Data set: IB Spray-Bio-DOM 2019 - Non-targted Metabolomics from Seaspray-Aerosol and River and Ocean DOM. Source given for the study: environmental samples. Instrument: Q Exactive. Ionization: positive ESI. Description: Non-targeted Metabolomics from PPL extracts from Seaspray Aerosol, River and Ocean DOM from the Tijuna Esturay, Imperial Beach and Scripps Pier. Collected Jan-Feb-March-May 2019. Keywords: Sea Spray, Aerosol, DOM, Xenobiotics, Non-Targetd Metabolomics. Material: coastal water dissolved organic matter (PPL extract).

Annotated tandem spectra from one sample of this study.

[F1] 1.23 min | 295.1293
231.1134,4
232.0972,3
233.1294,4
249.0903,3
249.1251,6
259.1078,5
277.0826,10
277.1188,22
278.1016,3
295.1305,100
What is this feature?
The ion is C14H19N2O5+. Estimated probability 1.00.
Peak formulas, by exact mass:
231.1134: C13H15N2O2+ (loss of CH2O2 + H2O)
232.0972: C13H14NO3+ (loss of CH5NO2)
233.1294: C13H17N2O2+ (loss of CH2O3)
259.1078: C14H15N2O3+ (loss of 2 H2O)
277.1188: C14H17N2O4+ (loss of H2O)
278.1016: C14H16NO5+ (loss of NH3)
295.1305: C14H19N2O5+ precursor

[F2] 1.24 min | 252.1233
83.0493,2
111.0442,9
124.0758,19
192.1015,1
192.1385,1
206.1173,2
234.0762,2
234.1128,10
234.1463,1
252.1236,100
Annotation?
The ion is C13H18NO4+. Estimated probability 1.00.
Peak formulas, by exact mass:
83.0493: C5H7O+
111.0442: C6H7O2+
124.0758: C7H10NO+
192.1015: C11H14NO2+ (loss of C2H4O2)
206.1173: C12H16NO2+ (loss of CH2O2)
234.1128: C13H16NO3+ (loss of H2O)
252.1236: C13H18NO4+ precursor

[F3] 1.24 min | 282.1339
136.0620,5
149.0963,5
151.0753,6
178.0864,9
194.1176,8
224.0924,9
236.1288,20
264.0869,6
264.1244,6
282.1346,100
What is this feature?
Likely formula C14H19NO5 ([M+H]+, ion C14H20NO5+). Estimated probability 0.90.
Peak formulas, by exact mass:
149.0963: C10H13O+
151.0753: C9H11O2+
178.0864: C10H12NO2+
194.1176: C11H16NO2+ (loss of C3H4O3)
224.0924: C11H14NO4+ (loss of C3H6O)
236.1288: C13H18NO3+ (loss of CH2O2)
282.1346: C14H20NO5+ precursor
Chance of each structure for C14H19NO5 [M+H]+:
0.22 CC(=O)C=CC=C(C)C1CNC(C(=O)O)C1CC(=O)O (in silico)
0.78 not listed

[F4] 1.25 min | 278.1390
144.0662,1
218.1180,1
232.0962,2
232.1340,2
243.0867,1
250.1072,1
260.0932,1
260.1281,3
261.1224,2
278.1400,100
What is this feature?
The ion is C15H20NO4+. Estimated probability 1.00.
Peak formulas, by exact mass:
144.0662: C6H10NO3+
218.1180: C13H16NO2+ (loss of C2H4O2)
232.0962: C13H14NO3+ (loss of C2H6O)
232.1340: C14H18NO2+ (loss of CH2O2)
250.1072: C13H16NO4+ (loss of C2H4)
260.1281: C15H18NO3+ (loss of H2O)
278.1400: C15H20NO4+ precursor

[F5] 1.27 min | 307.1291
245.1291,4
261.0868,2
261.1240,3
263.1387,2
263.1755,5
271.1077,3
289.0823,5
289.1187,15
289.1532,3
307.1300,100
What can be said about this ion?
The ion is C15H19N2O5+. Estimated probability 1.00.
Peak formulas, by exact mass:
245.1291: C14H17N2O2+ (loss of CH2O3)
261.0868: C13H13N2O4+ (loss of C2H6O)
261.1240: C14H17N2O3+ (loss of CH2O2)
263.1387: C14H19N2O3+ (loss of CO2)
271.1077: C15H15N2O3+ (loss of 2 H2O)
289.1187: C15H17N2O4+ (loss of H2O)
307.1300: C15H19N2O5+ precursor

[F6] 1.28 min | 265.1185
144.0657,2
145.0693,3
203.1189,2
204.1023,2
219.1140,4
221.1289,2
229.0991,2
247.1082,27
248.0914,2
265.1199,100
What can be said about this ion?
The ion is C13H17N2O4+. Estimated probability 1.00.
Peak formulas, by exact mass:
144.0657: C6H10NO3+
203.1189: C12H15N2O+ (loss of CH2O3)
204.1023: C12H14NO2+ (loss of CH3NO2)
219.1140: C12H15N2O2+ (loss of CH2O2)
221.1289: C12H17N2O2+ (loss of CO2)
247.1082: C13H15N2O3+ (loss of H2O)
248.0914: C13H14NO4+ (loss of NH3)
265.1199: C13H17N2O4+ precursor

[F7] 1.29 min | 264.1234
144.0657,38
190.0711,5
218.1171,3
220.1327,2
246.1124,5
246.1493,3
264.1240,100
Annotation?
The ion is C14H18NO4+. Estimated probability 1.00.
Peak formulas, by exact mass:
144.0657: C6H10NO3+
218.1171: C13H16NO2+ (loss of CH2O2)
220.1327: C13H18NO2+ (loss of CO2)
246.1124: C14H16NO3+ (loss of H2O)
264.1240: C14H18NO4+ precursor

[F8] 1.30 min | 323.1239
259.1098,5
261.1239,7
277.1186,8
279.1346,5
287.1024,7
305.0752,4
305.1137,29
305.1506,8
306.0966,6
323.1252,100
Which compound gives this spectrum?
The ion is C15H19N2O6+. Estimated probability 0.99.
Peak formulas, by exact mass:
261.1239: C14H17N2O3+ (loss of CH2O3)
277.1186: C14H17N2O4+ (loss of CH2O2)
279.1346: C14H19N2O4+ (loss of CO2)
287.1024: C15H15N2O4+ (loss of 2 H2O)
305.1137: C15H17N2O5+ (loss of H2O)
306.0966: C15H16NO6+ (loss of NH3)
323.1252: C15H19N2O6+ precursor
